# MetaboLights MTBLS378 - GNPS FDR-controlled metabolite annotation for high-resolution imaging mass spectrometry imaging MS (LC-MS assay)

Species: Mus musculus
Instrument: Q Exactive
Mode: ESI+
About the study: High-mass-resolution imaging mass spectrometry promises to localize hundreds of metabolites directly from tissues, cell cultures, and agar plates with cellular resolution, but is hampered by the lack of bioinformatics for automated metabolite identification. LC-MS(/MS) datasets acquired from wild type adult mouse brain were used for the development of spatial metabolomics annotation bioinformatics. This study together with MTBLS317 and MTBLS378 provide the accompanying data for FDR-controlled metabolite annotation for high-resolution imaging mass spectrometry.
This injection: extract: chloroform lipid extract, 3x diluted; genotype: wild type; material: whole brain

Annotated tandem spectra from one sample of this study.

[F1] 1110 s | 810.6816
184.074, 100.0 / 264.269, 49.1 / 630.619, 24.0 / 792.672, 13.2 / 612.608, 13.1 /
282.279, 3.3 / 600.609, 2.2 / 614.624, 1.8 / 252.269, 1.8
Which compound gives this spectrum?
Lipid: HexCer 18:1;O2/24:1 (C48H91NO8, [M+H]+).

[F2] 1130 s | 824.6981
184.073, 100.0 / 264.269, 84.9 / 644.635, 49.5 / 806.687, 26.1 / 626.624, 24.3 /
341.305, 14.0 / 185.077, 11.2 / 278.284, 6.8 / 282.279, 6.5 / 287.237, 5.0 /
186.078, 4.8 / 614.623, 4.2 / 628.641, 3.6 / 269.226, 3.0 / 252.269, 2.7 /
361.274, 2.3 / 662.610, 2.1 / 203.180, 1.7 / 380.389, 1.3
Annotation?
hexosylceramide; HexCer 18:1;O2/25:1; C49H93NO8; [M+H]+.

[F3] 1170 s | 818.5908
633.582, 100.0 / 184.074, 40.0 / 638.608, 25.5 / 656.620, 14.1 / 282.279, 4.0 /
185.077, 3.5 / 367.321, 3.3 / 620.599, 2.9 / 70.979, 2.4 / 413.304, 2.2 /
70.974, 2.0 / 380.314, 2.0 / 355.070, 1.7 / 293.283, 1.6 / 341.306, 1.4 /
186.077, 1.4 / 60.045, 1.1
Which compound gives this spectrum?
phosphatidylserine; PS 38:1; C44H84NO10P; [M+H]+. Sum composition; the individual chains are not resolved.

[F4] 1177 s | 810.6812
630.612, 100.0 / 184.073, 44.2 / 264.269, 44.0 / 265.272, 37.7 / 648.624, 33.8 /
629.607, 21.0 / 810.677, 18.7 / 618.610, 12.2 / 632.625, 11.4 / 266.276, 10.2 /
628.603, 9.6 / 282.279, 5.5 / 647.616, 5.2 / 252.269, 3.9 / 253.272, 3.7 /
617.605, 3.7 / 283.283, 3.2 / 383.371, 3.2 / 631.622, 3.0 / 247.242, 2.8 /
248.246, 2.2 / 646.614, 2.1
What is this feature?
Head-group and chain ions give hexosylceramide: HexCer 18:1;O2/24:1, C48H91NO8, [M+H]+.

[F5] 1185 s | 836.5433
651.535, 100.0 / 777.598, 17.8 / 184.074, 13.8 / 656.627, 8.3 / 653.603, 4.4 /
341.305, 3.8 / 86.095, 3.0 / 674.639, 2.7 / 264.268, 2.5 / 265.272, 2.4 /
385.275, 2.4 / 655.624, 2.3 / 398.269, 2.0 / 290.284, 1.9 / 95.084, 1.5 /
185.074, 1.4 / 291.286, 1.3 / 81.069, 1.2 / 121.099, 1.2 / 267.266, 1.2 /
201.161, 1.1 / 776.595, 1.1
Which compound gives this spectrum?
Lipid: PS 40:6 (C46H78NO10P, [M+H]+).

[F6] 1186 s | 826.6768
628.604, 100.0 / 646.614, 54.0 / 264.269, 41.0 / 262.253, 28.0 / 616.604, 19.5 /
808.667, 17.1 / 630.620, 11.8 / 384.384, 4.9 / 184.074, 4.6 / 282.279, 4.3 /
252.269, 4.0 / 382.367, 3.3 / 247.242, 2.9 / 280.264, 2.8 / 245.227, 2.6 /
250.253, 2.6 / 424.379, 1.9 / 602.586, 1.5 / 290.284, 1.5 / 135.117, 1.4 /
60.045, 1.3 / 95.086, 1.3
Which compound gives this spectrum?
Ion C48H92NO9+, likely [M+H]+ of C48H91NO9; structure open.

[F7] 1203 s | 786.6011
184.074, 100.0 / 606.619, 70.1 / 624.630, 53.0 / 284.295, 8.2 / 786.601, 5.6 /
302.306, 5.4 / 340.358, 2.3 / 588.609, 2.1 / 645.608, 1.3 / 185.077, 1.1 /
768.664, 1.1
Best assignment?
PC 36:2, C44H84NO8P, [M+H]+; phosphatidylcholine by its class-specific fragments.

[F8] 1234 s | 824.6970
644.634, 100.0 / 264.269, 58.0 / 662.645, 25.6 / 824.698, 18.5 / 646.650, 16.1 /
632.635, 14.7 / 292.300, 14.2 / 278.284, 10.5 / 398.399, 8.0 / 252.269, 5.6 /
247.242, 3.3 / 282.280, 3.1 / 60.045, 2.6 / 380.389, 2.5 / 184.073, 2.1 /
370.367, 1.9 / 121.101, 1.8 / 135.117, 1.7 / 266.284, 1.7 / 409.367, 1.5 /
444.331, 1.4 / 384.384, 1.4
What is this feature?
Fragments are those of a hexosylceramide. Mass fits HexCer 18:1;O2/25:1, C49H93NO8, as [M+H]+.
